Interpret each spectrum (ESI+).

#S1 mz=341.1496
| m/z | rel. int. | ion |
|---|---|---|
| 238.0863 | 100 | C15H12NO2+ |
| 220.0758 | 3 |  |
| 120.0444 | 7 | C7H6NO+ |
| 104.0706 | 36 | C4H10NO2+ |
| 91.0542 | 9 | C7H7+ |
| 87.0441 | 14 | C4H7O2+ |
| 86.0601 | 5 | C4H8NO+ |
Identity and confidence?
Likely formula C19H20N2O4 ([M+H]+, ion C19H21N2O4+). Class: Benzene and substituted derivatives. It comes off at 428 s.
Chance of each structure for C19H20N2O4 [M+H]+: O=C(O)CCCNC(=O)c1ccccc1NC(=O)Cc1ccccc1 (in silico): 0.24; not listed: 0.76

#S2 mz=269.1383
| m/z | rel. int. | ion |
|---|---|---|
| 269.1379 | 4 | C14H21O5+ precursor |
| 251.1278 | 35 | C14H19O4+ |
| 233.1536 | 3 |  |
| 223.1329 | 100 | C13H19O3+ |
| 191.1067 | 3 | C12H15O2+ |
| 167.0703 | 15 |  |
| 149.0599 | 3 | C9H9O2+ |
| 125.0597 | 9 | C7H9O2+ |
| 123.0440 | 8 | C7H7O2+ |
| 121.0648 | 4 | C8H9O+ |
What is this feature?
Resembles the [M+H]+ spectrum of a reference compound (CC(C(=O)O)=C1CCC2(C)CCC(O)C(C)C2C1=O, m/z 267.1591); the precursor differs by +O -CH2. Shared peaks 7, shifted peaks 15. Likely C14H20O5, observed as [M+H]+. The formula is firmer than the structure. It comes off at 428 s.

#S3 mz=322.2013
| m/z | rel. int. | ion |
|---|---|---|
| 322.2016 | 100 | C18H28NO4+ precursor |
| 305.1747 | 4 | C18H25O4+ |
| 305.1384 | 5 |  |
| 304.1909 | 29 | C18H26NO3+ |
| 304.1595 | 3 |  |
| 287.1642 | 4 | C18H23O3+ |
| 287.1281 | 3 |  |
| 286.1811 | 5 | C18H24NO2+ |
| 259.1334 | 2 | C16H19O3+ |
| 238.1436 | 3 | C13H20NO3+ |
| 222.1493 | 2 | C13H20NO2+ |
| 220.1330 | 6 | C13H18NO2+ |
| 192.1382 | 3 | C12H18NO+ |
| 138.0913 | 5 | C8H12NO+ |
| 133.1010 | 2 | C10H13+ |
| 124.0757 | 9 | C7H10NO+ |
| 121.0647 | 16 | C8H9O+ |
| 113.0596 | 2 | C6H9O2+ |
| 109.0648 | 2 | C7H9O+ |
| 107.0855 | 2 | C8H11+ |
| 95.0854 | 2 | C7H11+ |
| 93.0700 | 2 | C7H9+ |
What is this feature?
Composition C18H28NO4+; not identified further. It comes off at 429 s.

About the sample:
Source given for the study: environmental samples
Acquired on: Q Exactive
Study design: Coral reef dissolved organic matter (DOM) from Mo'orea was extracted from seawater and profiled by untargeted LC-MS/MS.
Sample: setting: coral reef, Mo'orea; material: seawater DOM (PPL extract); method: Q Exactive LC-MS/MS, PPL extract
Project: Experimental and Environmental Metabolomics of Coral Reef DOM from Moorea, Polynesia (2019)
